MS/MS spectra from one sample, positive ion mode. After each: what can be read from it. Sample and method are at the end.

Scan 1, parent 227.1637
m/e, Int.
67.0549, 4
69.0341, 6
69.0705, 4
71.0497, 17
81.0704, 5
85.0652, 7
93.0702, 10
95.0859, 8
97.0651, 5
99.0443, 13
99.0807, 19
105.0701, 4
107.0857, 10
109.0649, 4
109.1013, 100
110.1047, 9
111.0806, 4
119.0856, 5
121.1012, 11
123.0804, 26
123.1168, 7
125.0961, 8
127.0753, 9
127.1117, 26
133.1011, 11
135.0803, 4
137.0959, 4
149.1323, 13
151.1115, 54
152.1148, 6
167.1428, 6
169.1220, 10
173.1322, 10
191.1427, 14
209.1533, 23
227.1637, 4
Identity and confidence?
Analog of 7-methylidene-10-oxo-4-propan-2-ylundec-5-enoic acid (C=C(C=CC(CCC(=O)O)C(C)C)CCC(C)=O); mass difference -26.0157, -C2H2. That gives C13H22O3 ([M+H]+). The link is tentative. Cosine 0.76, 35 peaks. RT = 2.8 min.
Peak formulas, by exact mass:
- 67.0549 C5H7+
- 69.0705 C5H9+
- 71.0497 C4H7O+
- 81.0704 C6H9+
- 85.0652 C5H9O+
- 93.0702 C7H9+
- 95.0859 C7H11+
- 97.0651 C6H9O+
- 99.0443 C5H7O2+
- 105.0701 C8H9+
- 107.0857 C8H11+
- 109.0649 C7H9O+
- 109.1013 C8H13+
- 111.0806 C7H11O+
- 119.0856 C9H11+
- 121.1012 C9H13+
- 123.0804 C8H11O+
- 123.1168 C9H15+
- 127.0753 C7H11O2+
- 127.1117 C8H15O+
- 133.1011 C10H13+ (loss of C3H10O3)
- 137.0959 C9H13O+ (loss of C4H10O2)
- 149.1323 C11H17+ (loss of C2H6O3)
- 151.1115 C10H15O+ (loss of C3H8O2)
- 167.1428 C11H19O+ (loss of C2H4O2)
- 169.1220 C10H17O2+ (loss of C3H6O)
- 173.1322 C13H17+ (loss of 3 H2O)
- 191.1427 C13H19O+ (loss of 2 H2O)
- 209.1533 C13H21O2+ (loss of H2O)
- 227.1637 precursor

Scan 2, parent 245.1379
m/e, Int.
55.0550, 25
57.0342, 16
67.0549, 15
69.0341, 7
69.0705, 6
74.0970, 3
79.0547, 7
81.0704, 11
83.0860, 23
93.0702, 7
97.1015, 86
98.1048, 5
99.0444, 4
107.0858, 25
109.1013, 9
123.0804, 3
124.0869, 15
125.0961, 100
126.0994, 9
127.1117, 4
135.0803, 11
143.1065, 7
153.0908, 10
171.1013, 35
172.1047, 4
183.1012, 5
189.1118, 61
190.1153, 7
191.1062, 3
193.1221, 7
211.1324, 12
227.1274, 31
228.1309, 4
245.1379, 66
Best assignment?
Composition C12H21O5+; not identified further. RT = 2.8 min.
Peak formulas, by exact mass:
- 55.0550 C4H7+
- 57.0342 C3H5O+
- 67.0549 C5H7+
- 69.0341 C4H5O+
- 69.0705 C5H9+
- 79.0547 C6H7+
- 81.0704 C6H9+
- 83.0860 C6H11+
- 93.0702 C7H9+
- 97.1015 C7H13+
- 107.0858 C8H11+
- 109.1013 C8H13+
- 125.0961 C8H13O+
- 135.0803 C9H11O+
- 143.1065 C8H15O2+
- 153.0908 C9H13O2+ (loss of C3H8O3)
- 171.1013 C9H15O3+ (loss of C3H6O2)
- 183.1012 C10H15O3+ (loss of C2H6O2)
- 189.1118 C9H17O4+ (loss of C3H4O)
- 227.1274 C12H19O4+ (loss of H2O)
- 245.1379 precursor

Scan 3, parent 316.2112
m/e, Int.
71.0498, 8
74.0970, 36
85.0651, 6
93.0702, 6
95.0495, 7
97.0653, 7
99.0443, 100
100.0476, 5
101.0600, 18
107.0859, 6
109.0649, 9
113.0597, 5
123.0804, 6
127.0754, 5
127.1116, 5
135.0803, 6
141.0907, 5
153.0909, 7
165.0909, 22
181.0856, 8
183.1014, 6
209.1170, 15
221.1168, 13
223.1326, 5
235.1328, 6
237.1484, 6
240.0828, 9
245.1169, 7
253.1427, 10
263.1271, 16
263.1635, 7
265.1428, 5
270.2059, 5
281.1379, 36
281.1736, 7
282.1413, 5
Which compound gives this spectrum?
Composition C16H30NO5+; not identified further. RT = 2.9 min.
Peak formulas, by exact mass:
- 71.0498 C4H7O+
- 85.0651 C5H9O+
- 93.0702 C7H9+
- 95.0495 C6H7O+
- 97.0653 C6H9O+
- 99.0443 C5H7O2+
- 101.0600 C5H9O2+
- 107.0859 C8H11+
- 109.0649 C7H9O+
- 113.0597 C6H9O2+
- 123.0804 C8H11O+
- 127.0754 C7H11O2+
- 127.1116 C8H15O+
- 135.0803 C9H11O+
- 141.0907 C8H13O2+
- 153.0909 C9H13O2+
- 165.0909 C10H13O2+
- 183.1014 C10H15O3+
- 221.1168 C13H17O3+ (loss of C3H13NO2)
- 223.1326 C13H19O3+ (loss of C3H11NO2)
- 235.1328 C14H19O3+ (loss of C2H11NO2)
- 237.1484 C14H21O3+ (loss of C2H9NO2)
- 253.1427 C14H21O4+ (loss of C2H9NO)
- 263.1635 C16H23O3+ (loss of 2 H2O + NH3)
- 270.2059 C15H28NO3+ (loss of CH2O2)

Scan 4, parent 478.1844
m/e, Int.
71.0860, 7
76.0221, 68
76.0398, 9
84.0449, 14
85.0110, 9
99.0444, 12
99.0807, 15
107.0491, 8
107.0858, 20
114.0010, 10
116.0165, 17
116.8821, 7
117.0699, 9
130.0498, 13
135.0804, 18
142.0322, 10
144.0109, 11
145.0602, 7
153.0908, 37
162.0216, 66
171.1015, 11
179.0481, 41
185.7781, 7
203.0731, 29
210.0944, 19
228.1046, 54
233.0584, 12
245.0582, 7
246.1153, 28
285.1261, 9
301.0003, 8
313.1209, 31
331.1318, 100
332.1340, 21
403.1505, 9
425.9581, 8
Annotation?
Likely formula C19H31N3O9S ([M+H]+, ion C19H32N3O9S+). RT = 2.9 min.
Candidates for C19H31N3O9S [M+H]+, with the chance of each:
- CCCCCC(=O)C(CC(=O)O)SCC(NC(=O)CCC(N)C(=O)O)C(=O)NCC(=O)O (in silico), p=0.05
- NC(CCC(=O)NC(CSC1CC(=O)OC1CCCCCO)C(=O)NCC(=O)O)C(=O)O (in silico), p=0.04
- CCCCCC(=O)CC(SCC(NC(=O)CCC(N)C(=O)O)C(=O)NCC(=O)O)C(=O)O (in silico), p=0.03
- none of these, p=0.88
Peak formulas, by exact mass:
- 71.0860 C5H11+
- 76.0221 C2H6NS+
- 76.0398 C2H6NO2+
- 84.0449 C4H6NO+
- 85.0110 C4H5S+
- 99.0444 C5H7O2+
- 99.0807 C6H11O+
- 107.0491 C7H7O+
- 107.0858 C8H11+
- 114.0010 C4H4NOS+
- 116.0165 C4H6NOS+
- 117.0699 C9H9+
- 130.0498 C5H8NO3+
- 135.0804 C9H11O+
- 142.0322 C6H8NOS+
- 144.0109 C5H6NO2S+
- 145.0602 C5H9N2O3+
- 153.0908 C9H13O2+
- 162.0216 C5H8NO3S+
- 171.1015 C9H15O3+
- 179.0481 C5H11N2O3S+
- 210.0944 C11H16NOS+
- 228.1046 C11H18NO2S+
- 285.1261 C13H21N2O3S+
- 313.1209 C14H21N2O4S+
- 331.1318 C14H23N2O5S+

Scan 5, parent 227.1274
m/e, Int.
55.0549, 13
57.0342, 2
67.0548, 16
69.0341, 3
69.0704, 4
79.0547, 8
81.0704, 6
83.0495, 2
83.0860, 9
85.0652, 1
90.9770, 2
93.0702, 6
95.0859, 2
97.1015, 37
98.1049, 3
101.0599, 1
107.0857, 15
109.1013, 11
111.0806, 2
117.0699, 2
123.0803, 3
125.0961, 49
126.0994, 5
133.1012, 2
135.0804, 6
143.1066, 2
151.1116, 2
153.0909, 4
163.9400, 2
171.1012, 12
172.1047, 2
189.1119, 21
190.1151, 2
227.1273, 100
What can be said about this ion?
Composition C12H19O4+; not identified further. Possibly formed in the source. RT = 2.9 min.
Peak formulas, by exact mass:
- 55.0549 C4H7+
- 67.0548 C5H7+
- 69.0341 C4H5O+
- 69.0704 C5H9+
- 79.0547 C6H7+
- 81.0704 C6H9+
- 83.0495 C5H7O+
- 83.0860 C6H11+
- 93.0702 C7H9+
- 97.1015 C7H13+
- 107.0857 C8H11+
- 109.1013 C8H13+
- 117.0699 C9H9+
- 123.0803 C8H11O+
- 125.0961 C8H13O+
- 133.1012 C10H13+ (loss of C2H6O4)
- 135.0804 C9H11O+ (loss of C3H8O3)
- 143.1066 C8H15O2+ (loss of C4H4O2)
- 151.1116 C10H15O+ (loss of C2H4O3)
- 153.0909 C9H13O2+ (loss of C3H6O2)
- 171.1012 C9H15O3+ (loss of C3H4O)
- 189.1119 C9H17O4+ (loss of C3H2)
- 227.1273 precursor

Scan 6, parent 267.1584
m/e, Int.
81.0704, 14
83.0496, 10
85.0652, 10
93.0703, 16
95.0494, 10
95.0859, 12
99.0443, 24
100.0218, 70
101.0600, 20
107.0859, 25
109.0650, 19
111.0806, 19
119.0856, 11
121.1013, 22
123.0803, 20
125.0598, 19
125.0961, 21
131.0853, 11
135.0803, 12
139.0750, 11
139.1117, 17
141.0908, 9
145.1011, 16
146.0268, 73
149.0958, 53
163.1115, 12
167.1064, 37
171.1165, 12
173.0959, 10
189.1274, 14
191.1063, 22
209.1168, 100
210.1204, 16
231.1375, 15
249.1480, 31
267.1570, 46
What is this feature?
Composition C15H23O4+; not identified further. RT = 2.9 min.
Peak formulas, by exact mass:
- 81.0704 C6H9+
- 83.0496 C5H7O+
- 85.0652 C5H9O+
- 93.0703 C7H9+
- 95.0494 C6H7O+
- 95.0859 C7H11+
- 99.0443 C5H7O2+
- 101.0600 C5H9O2+
- 107.0859 C8H11+
- 109.0650 C7H9O+
- 111.0806 C7H11O+
- 119.0856 C9H11+
- 121.1013 C9H13+
- 123.0803 C8H11O+
- 125.0598 C7H9O2+
- 125.0961 C8H13O+
- 131.0853 C10H11+
- 135.0803 C9H11O+
- 139.0750 C8H11O2+
- 139.1117 C9H15O+
- 141.0908 C8H13O2+
- 145.1011 C11H13+
- 149.0958 C10H13O+
- 163.1115 C11H15O+
- 167.1064 C10H15O2+
- 171.1165 C13H15+ (loss of C2H8O4)
- 173.0959 C12H13O+ (loss of C3H10O3)
- 189.1274 C13H17O+ (loss of C2H6O3)
- 191.1063 C12H15O2+ (loss of C3H8O2)
- 209.1168 C12H17O3+ (loss of C3H6O)
- 231.1375 C15H19O2+ (loss of 2 H2O)
- 249.1480 C15H21O3+ (loss of H2O)
- 267.1570 precursor

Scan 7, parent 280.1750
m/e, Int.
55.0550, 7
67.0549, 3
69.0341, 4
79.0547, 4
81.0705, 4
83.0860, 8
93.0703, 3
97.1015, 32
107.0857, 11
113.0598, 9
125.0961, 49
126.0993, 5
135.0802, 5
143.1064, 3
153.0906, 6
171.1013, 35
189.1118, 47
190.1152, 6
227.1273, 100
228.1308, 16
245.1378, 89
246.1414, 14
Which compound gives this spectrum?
Likely formula C12H22O6 ([M+NH4]+, ion C12H26NO6+). RT = 2.9 min.
Peak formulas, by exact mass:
- 55.0550 C4H7+
- 69.0341 C4H5O+
- 81.0705 C6H9+
- 83.0860 C6H11+
- 97.1015 C7H13+
- 107.0857 C8H11+
- 113.0598 C6H9O2+
- 125.0961 C8H13O+
- 135.0802 C9H11O+
- 153.0906 C9H13O2+
- 171.1013 C9H15O3+
- 189.1118 C9H17O4+ (loss of C3H9NO2)
- 227.1273 C12H19O4+ (loss of 2 H2O + NH3)
- 245.1378 C12H21O5+ (loss of H2O + NH3)

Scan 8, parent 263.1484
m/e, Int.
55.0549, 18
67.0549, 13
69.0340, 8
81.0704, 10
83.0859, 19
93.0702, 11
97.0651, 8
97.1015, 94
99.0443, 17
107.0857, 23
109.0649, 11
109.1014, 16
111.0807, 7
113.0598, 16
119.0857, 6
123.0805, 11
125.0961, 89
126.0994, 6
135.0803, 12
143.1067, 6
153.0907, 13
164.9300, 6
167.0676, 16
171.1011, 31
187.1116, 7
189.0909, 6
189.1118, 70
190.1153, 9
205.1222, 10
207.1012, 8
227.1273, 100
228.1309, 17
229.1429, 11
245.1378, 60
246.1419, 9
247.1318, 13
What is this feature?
[M+H]+ of C12H22O6. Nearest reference: MG 9:1;O2; the fit is partial. Only the carbons, unsaturation and extra oxygens of the chain are known. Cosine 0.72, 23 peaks. RT = 2.9 min.
Peak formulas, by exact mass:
- 55.0549 C4H7+
- 67.0549 C5H7+
- 69.0340 C4H5O+
- 81.0704 C6H9+
- 83.0859 C6H11+
- 93.0702 C7H9+
- 97.1015 C7H13+
- 107.0857 C8H11+
- 109.1014 C8H13+
- 111.0807 C7H11O+
- 125.0961 C8H13O+
- 135.0803 C9H11O+
- 143.1067 C8H15O2+
- 153.0907 C9H13O2+
- 171.1011 C9H15O3+ (loss of C3H8O3)
- 189.1118 C9H17O4+ (loss of C3H6O2)
- 227.1273 C12H19O4+ (loss of 2 H2O)
- 245.1378 C12H21O5+ (loss of H2O)

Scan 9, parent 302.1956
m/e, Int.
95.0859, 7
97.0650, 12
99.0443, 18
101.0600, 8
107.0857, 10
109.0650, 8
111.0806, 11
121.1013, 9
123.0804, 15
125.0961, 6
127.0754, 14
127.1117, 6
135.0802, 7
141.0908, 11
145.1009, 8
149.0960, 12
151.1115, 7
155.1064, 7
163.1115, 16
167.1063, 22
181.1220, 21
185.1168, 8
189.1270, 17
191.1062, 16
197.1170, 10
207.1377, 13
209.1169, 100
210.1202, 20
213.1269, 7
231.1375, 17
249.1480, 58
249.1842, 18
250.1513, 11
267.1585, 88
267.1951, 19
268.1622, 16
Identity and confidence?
Likely formula C15H24O5 ([M+NH4]+, ion C15H28NO5+). RT = 3.0 min.
Peak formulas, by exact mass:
- 95.0859 C7H11+
- 97.0650 C6H9O+
- 99.0443 C5H7O2+
- 101.0600 C5H9O2+
- 107.0857 C8H11+
- 109.0650 C7H9O+
- 111.0806 C7H11O+
- 121.1013 C9H13+
- 123.0804 C8H11O+
- 125.0961 C8H13O+
- 127.0754 C7H11O2+
- 127.1117 C8H15O+
- 135.0802 C9H11O+
- 141.0908 C8H13O2+
- 145.1009 C11H13+
- 149.0960 C10H13O+
- 151.1115 C10H15O+
- 155.1064 C9H15O2+
- 163.1115 C11H15O+
- 167.1063 C10H15O2+
- 181.1220 C11H17O2+
- 185.1168 C10H17O3+
- 189.1270 C13H17O+
- 191.1062 C12H15O2+
- 197.1170 C11H17O3+
- 207.1377 C13H19O2+ (loss of C2H9NO3)
- 209.1169 C12H17O3+ (loss of C3H11NO2)
- 213.1269 C15H17O+ (loss of H11NO4)
- 231.1375 C15H19O2+ (loss of H9NO3)
- 249.1480 C15H21O3+ (loss of 2 H2O + NH3)
- 267.1585 C15H23O4+ (loss of H2O + NH3)

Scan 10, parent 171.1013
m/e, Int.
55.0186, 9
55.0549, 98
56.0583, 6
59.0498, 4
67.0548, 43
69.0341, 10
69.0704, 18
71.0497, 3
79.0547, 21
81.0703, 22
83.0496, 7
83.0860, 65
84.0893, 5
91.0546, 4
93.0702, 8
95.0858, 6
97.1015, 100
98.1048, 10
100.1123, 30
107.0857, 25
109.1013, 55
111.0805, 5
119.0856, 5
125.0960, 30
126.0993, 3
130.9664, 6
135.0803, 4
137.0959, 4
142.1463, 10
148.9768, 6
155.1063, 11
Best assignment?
Likely formula C9H14O3 ([M+H]+, ion C9H15O3+). RT = 3.0 min.
Peak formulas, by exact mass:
- 55.0186 C3H3O+
- 55.0549 C4H7+
- 59.0498 C3H7O+
- 67.0548 C5H7+
- 69.0341 C4H5O+
- 69.0704 C5H9+
- 79.0547 C6H7+ (loss of C3H8O3)
- 81.0703 C6H9+ (loss of C3H6O3)
- 83.0496 C5H7O+ (loss of C4H8O2)
- 83.0860 C6H11+ (loss of C3H4O3)
- 93.0702 C7H9+ (loss of C2H6O3)
- 95.0858 C7H11+ (loss of C2H4O3)
- 97.1015 C7H13+ (loss of C2H2O3)
- 107.0857 C8H11+ (loss of CH2O2 + H2O)
- 109.1013 C8H13+ (loss of CH2O3)
- 111.0805 C7H11O+ (loss of C2H4O2)
- 125.0960 C8H13O+ (loss of CH2O2)

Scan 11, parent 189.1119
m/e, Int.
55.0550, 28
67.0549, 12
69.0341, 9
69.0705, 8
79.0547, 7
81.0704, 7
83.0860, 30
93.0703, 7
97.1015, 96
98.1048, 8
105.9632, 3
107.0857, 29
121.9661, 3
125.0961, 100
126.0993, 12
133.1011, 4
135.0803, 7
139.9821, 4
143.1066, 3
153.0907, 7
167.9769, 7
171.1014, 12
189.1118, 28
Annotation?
Neutral formula C9H16O4 ([M+H]+); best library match Azelaic acid, SMILES O=C(O)CCCCCCCC(=O)O. Stereochemistry is not determined. RT = 3.1 min.
Peak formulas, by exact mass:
- 55.0550 C4H7+
- 67.0549 C5H7+
- 69.0341 C4H5O+
- 69.0705 C5H9+
- 79.0547 C6H7+
- 81.0704 C6H9+
- 83.0860 C6H11+
- 93.0703 C7H9+ (loss of C2H8O4)
- 97.1015 C7H13+ (loss of C2H4O4)
- 107.0857 C8H11+ (loss of CH6O4)
- 125.0961 C8H13O+ (loss of CH2O2 + H2O)
- 135.0803 C9H11O+ (loss of 3 H2O)
- 143.1066 C8H15O2+ (loss of CH2O2)
- 153.0907 C9H13O2+ (loss of 2 H2O)
- 171.1014 C9H15O3+ (loss of H2O)
- 189.1118 precursor

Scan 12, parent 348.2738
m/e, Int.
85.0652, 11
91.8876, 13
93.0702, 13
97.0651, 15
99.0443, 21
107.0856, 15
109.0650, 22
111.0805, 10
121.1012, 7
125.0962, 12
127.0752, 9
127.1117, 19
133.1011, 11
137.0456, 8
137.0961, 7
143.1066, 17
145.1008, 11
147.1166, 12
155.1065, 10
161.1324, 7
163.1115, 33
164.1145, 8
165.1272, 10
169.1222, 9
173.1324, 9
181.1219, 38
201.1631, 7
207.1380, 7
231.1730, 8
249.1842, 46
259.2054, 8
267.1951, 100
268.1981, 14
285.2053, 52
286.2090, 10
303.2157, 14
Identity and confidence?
Likely formula C18H34O5 ([M+NH4]+, ion C18H38NO5+). RT = 3.1 min.
Peak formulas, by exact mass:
- 85.0652 C5H9O+
- 93.0702 C7H9+
- 97.0651 C6H9O+
- 99.0443 C5H7O2+
- 107.0856 C8H11+
- 109.0650 C7H9O+
- 111.0805 C7H11O+
- 121.1012 C9H13+
- 125.0962 C8H13O+
- 127.0752 C7H11O2+
- 127.1117 C8H15O+
- 133.1011 C10H13+
- 137.0961 C9H13O+
- 143.1066 C8H15O2+
- 145.1008 C11H13+
- 147.1166 C11H15+
- 155.1065 C9H15O2+
- 161.1324 C12H17+
- 163.1115 C11H15O+
- 165.1272 C11H17O+
- 169.1222 C10H17O2+
- 173.1324 C13H17+
- 181.1219 C11H17O2+
- 201.1631 C15H21+
- 249.1842 C16H25O2+ (loss of C2H13NO3)
- 259.2054 C18H27O+ (loss of H11NO4)
- 267.1951 C16H27O3+ (loss of C2H11NO2)
- 285.2053 C16H29O4+ (loss of C2H9NO)

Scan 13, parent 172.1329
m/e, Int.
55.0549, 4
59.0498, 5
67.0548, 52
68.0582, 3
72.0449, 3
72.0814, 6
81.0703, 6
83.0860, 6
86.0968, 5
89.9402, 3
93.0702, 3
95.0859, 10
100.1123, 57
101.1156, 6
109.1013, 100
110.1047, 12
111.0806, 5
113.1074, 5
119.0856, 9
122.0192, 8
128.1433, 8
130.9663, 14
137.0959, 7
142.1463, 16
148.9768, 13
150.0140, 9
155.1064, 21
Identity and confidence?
Composition C9H18NO2+; not identified further. RT = 3.1 min.
Peak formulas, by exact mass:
- 59.0498 C3H7O+
- 67.0548 C5H7+
- 81.0703 C6H9+ (loss of C3H9NO2)
- 83.0860 C6H11+ (loss of C3H7NO2)
- 95.0859 C7H11+ (loss of C2H7NO2)
- 109.1013 C8H13+ (loss of CH5NO2)
- 111.0806 C7H11O+ (loss of C2H7NO)
- 119.0856 C9H11+ (loss of 2 H2O + NH3)
- 137.0959 C9H13O+ (loss of H2O + NH3)
- 155.1064 C9H15O2+ (loss of NH3)

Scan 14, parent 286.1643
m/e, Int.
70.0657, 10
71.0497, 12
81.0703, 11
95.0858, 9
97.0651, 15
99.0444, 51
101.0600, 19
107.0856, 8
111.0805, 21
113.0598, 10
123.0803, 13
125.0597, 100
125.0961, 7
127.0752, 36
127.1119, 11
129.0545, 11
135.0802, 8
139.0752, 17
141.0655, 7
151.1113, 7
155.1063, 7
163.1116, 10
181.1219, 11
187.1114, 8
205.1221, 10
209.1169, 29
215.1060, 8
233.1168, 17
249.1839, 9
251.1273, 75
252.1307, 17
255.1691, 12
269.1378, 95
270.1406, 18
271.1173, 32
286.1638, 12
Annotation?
Composition C14H24NO5+; not identified further. RT = 3.1 min.
Peak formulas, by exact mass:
- 71.0497 C4H7O+
- 81.0703 C6H9+
- 95.0858 C7H11+
- 97.0651 C6H9O+
- 99.0444 C5H7O2+
- 101.0600 C5H9O2+
- 107.0856 C8H11+
- 111.0805 C7H11O+
- 113.0598 C6H9O2+
- 123.0803 C8H11O+
- 125.0597 C7H9O2+
- 125.0961 C8H13O+
- 127.0752 C7H11O2+
- 127.1119 C8H15O+
- 129.0545 C6H9O3+
- 135.0802 C9H11O+
- 139.0752 C8H11O2+
- 151.1113 C10H15O+
- 155.1063 C9H15O2+
- 163.1116 C11H15O+
- 181.1219 C11H17O2+
- 187.1114 C13H15O+ (loss of CH9NO4)
- 205.1221 C13H17O2+ (loss of CH7NO3)
- 209.1169 C12H17O3+ (loss of C2H7NO2)
- 215.1060 C14H15O2+ (loss of H9NO3)
- 233.1168 C14H17O3+ (loss of 2 H2O + NH3)
- 251.1273 C14H19O4+ (loss of H2O + NH3)
- 269.1378 C14H21O5+ (loss of NH3)
- 286.1638 precursor

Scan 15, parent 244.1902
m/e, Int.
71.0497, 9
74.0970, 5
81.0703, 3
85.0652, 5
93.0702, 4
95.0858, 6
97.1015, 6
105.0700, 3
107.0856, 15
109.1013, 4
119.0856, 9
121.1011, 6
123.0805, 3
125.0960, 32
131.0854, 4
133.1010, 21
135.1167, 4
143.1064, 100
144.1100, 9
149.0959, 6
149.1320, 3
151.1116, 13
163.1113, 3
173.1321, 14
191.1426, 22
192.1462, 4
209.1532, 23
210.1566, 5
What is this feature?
Likely formula C13H22O3 ([M+NH4]+, ion C13H26NO3+). RT = 3.3 min.
Peak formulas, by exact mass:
- 71.0497 C4H7O+
- 85.0652 C5H9O+
- 93.0702 C7H9+
- 95.0858 C7H11+
- 97.1015 C7H13+
- 107.0856 C8H11+
- 119.0856 C9H11+
- 121.1011 C9H13+
- 125.0960 C8H13O+
- 133.1010 C10H13+
- 143.1064 C8H15O2+
- 149.0959 C10H13O+ (loss of C3H13NO2)
- 151.1116 C10H15O+ (loss of C3H11NO2)
- 173.1321 C13H17+ (loss of H9NO3)
- 191.1426 C13H19O+ (loss of 2 H2O + NH3)
- 209.1532 C13H21O2+ (loss of H2O + NH3)

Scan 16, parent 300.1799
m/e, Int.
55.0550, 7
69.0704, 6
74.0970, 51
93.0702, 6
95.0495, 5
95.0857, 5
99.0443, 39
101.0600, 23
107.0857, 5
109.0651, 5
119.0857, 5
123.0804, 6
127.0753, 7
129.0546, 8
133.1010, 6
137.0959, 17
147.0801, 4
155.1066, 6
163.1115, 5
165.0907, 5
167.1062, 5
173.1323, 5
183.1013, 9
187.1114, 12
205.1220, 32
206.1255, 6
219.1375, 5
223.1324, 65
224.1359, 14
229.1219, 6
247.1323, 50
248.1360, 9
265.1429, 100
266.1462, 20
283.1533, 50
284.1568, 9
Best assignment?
Composition C15H26NO5+; not identified further. RT = 3.3 min.
Peak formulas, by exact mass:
- 55.0550 C4H7+
- 69.0704 C5H9+
- 93.0702 C7H9+
- 95.0495 C6H7O+
- 95.0857 C7H11+
- 99.0443 C5H7O2+
- 101.0600 C5H9O2+
- 107.0857 C8H11+
- 109.0651 C7H9O+
- 119.0857 C9H11+
- 123.0804 C8H11O+
- 127.0753 C7H11O2+
- 129.0546 C6H9O3+
- 133.1010 C10H13+
- 137.0959 C9H13O+
- 147.0801 C10H11O+
- 155.1066 C9H15O2+
- 163.1115 C11H15O+
- 165.0907 C10H13O2+
- 167.1062 C10H15O2+
- 173.1323 C13H17+
- 183.1013 C10H15O3+
- 187.1114 C13H15O+
- 205.1220 C13H17O2+ (loss of C2H9NO3)
- 219.1375 C14H19O2+ (loss of CH7NO3)
- 223.1324 C13H19O3+ (loss of C2H7NO2)
- 229.1219 C15H17O2+ (loss of H9NO3)
- 247.1323 C15H19O3+ (loss of 2 H2O + NH3)
- 265.1429 C15H21O4+ (loss of H2O + NH3)
- 283.1533 C15H23O5+ (loss of NH3)

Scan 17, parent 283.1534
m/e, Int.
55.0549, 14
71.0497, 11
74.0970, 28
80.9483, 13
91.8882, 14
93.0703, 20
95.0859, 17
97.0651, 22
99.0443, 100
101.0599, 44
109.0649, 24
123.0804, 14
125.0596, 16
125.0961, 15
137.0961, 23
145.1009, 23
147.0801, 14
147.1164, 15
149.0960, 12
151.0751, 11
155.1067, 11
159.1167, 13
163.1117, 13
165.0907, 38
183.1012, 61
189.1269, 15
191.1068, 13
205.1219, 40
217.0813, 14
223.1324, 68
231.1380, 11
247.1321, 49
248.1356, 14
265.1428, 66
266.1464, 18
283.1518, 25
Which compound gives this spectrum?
Composition C15H23O5+; not identified further. May be an in-source fragment of scan 16. RT = 3.3 min.
Peak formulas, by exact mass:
- 55.0549 C4H7+
- 71.0497 C4H7O+
- 93.0703 C7H9+
- 95.0859 C7H11+
- 97.0651 C6H9O+
- 99.0443 C5H7O2+
- 101.0599 C5H9O2+
- 109.0649 C7H9O+
- 123.0804 C8H11O+
- 125.0596 C7H9O2+
- 125.0961 C8H13O+
- 137.0961 C9H13O+
- 145.1009 C11H13+
- 147.0801 C10H11O+
- 147.1164 C11H15+
- 149.0960 C10H13O+
- 151.0751 C9H11O2+
- 155.1067 C9H15O2+
- 159.1167 C12H15+
- 163.1117 C11H15O+
- 165.0907 C10H13O2+
- 183.1012 C10H15O3+
- 189.1269 C13H17O+ (loss of C2H6O4)
- 191.1068 C12H15O2+ (loss of C3H8O3)
- 205.1219 C13H17O2+ (loss of C2H6O3)
- 223.1324 C13H19O3+ (loss of C2H4O2)
- 247.1321 C15H19O3+ (loss of 2 H2O)
- 265.1428 C15H21O4+ (loss of H2O)
- 283.1518 precursor

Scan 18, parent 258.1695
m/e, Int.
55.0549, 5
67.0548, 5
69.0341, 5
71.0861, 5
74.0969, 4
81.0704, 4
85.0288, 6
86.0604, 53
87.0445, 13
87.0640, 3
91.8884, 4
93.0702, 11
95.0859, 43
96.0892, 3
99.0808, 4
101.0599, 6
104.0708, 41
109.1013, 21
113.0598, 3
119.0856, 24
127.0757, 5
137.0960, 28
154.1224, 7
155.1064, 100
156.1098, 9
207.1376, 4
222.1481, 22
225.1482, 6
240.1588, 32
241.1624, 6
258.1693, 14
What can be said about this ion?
Likely formula C13H23NO4 ([M+H]+, ion C13H24NO4+). RT = 3.3 min.
Peak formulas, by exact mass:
- 55.0549 C4H7+
- 67.0548 C5H7+
- 69.0341 C4H5O+
- 71.0861 C5H11+
- 85.0288 C4H5O2+
- 86.0604 C4H8NO+
- 87.0445 C4H7O2+
- 93.0702 C7H9+
- 95.0859 C7H11+
- 99.0808 C6H11O+
- 101.0599 C5H9O2+
- 104.0708 C4H10NO2+
- 109.1013 C8H13+
- 119.0856 C9H11+
- 127.0757 C7H11O2+
- 137.0960 C9H13O+
- 154.1224 C9H16NO+
- 155.1064 C9H15O2+
- 222.1481 C13H20NO2+ (loss of 2 H2O)
- 240.1588 C13H22NO3+ (loss of H2O)
- 258.1693 precursor

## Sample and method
Organism or sample type: Homo sapiens
Mass spectrometer: Q Exactive
Study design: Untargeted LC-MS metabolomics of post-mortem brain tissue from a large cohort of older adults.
Sample metadata: material: brain tissue
Project: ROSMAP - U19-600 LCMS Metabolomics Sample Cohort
